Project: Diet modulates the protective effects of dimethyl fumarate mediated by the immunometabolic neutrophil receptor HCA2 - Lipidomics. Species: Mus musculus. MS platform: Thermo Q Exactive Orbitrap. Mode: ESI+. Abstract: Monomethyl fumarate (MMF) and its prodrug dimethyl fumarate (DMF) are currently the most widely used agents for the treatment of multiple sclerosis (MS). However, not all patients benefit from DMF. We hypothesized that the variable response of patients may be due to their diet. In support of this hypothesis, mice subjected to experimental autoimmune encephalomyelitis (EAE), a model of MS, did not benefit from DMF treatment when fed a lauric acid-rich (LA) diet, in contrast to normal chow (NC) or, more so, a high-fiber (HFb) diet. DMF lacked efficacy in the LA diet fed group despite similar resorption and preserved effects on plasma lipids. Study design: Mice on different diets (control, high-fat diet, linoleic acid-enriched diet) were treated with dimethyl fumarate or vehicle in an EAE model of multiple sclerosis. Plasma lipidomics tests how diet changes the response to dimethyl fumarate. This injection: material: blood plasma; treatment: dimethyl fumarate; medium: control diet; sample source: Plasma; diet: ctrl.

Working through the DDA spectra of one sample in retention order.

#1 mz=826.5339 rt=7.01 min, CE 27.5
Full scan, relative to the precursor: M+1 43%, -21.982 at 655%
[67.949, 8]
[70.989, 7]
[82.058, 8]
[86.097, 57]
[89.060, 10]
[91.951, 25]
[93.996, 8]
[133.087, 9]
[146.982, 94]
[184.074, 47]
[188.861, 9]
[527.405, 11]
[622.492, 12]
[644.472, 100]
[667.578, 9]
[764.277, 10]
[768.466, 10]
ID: [M+Na]+ of PC 38:7, C46H78NO8P. This ion alone may not settle the call. (p = 0.92).
Assigned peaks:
m/z 768.466 C42H68NNaO8P+
m/z 622.492 C35H70NNaO4P+
m/z 146.982 C2H5NaO4P+
m/z 86.097 C5H12N+

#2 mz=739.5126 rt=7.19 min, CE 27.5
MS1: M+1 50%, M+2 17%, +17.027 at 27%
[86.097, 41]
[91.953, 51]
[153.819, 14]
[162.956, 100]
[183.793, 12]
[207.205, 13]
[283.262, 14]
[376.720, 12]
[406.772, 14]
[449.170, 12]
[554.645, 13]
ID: No confident match or formula.

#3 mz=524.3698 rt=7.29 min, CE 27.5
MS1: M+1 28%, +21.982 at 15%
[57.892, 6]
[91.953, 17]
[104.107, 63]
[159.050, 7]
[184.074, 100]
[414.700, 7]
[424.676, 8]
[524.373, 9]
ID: Level 3: LPC 18:0 | C26H54NO7P | [M+H]+.
Assigned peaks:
m/z 524.373 C26H55NO7P+ (precursor)
m/z 184.074 C5H15NO4P+
m/z 104.107 C5H14NO+

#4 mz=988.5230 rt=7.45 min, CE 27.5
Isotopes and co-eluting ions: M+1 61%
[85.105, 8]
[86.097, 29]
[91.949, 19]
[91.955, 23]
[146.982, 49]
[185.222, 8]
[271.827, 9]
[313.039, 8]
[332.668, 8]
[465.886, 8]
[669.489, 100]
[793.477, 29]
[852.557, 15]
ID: Unknown.

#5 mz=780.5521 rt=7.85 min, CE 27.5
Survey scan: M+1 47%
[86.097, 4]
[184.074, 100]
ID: C44H79NO8P+; most likely C44H78NO8P as [M+H]+. No structure assigned. Likely class: Glycerophospholipids. (p = 1.00).
Assigned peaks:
m/z 184.074 C5H15NO4P+
m/z 86.097 C5H12N+

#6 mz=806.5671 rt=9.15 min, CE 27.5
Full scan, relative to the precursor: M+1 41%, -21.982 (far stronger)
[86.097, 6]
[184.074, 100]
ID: [M+H]+ of PC 38:6, C46H80NO8P. (p = 0.96).
Assigned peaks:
m/z 184.074 C5H15NO4P+
m/z 86.097 C5H12N+

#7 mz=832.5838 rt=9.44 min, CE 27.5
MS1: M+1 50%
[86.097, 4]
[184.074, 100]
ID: PC 40:7, C48H82NO8P, [M+H]+; phosphatidylcholine by its class-specific fragments.
Assigned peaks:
m/z 184.074 C5H15NO4P+
m/z 86.097 C5H12N+

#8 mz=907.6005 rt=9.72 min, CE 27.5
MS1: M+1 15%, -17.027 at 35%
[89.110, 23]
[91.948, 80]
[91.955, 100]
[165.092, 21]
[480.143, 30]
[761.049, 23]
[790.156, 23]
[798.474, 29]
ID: No confident match or formula.

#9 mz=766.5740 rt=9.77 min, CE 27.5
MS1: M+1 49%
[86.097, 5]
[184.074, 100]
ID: Ion formula C44H81NO7P+; adduct and structure open. (p = 1.00).
Assigned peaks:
m/z 184.074 C5H15NO4P+
m/z 86.097 C5H12N+

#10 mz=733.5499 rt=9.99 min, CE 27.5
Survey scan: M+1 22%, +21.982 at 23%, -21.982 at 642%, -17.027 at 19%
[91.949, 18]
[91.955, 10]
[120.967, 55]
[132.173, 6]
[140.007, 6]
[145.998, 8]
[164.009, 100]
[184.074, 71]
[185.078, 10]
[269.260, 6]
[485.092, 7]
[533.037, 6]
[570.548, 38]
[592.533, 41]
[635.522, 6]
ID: Unknown.

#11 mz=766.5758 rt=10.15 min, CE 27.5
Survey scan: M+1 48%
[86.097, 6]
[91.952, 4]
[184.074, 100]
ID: Ion formula C44H81NO7P+; adduct and structure open. Likely class: Glycerophospholipids. (p = 1.00).
Assigned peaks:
m/z 184.074 C5H15NO4P+
m/z 86.097 C5H12N+

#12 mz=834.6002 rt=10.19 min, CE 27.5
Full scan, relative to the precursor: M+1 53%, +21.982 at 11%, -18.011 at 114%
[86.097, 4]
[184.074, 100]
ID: Lipid: PC 40:6 (C48H84NO8P, [M+H]+). Only the total of carbons and double bonds is known.
Assigned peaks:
m/z 184.074 C5H15NO4P+
m/z 86.097 C5H12N+
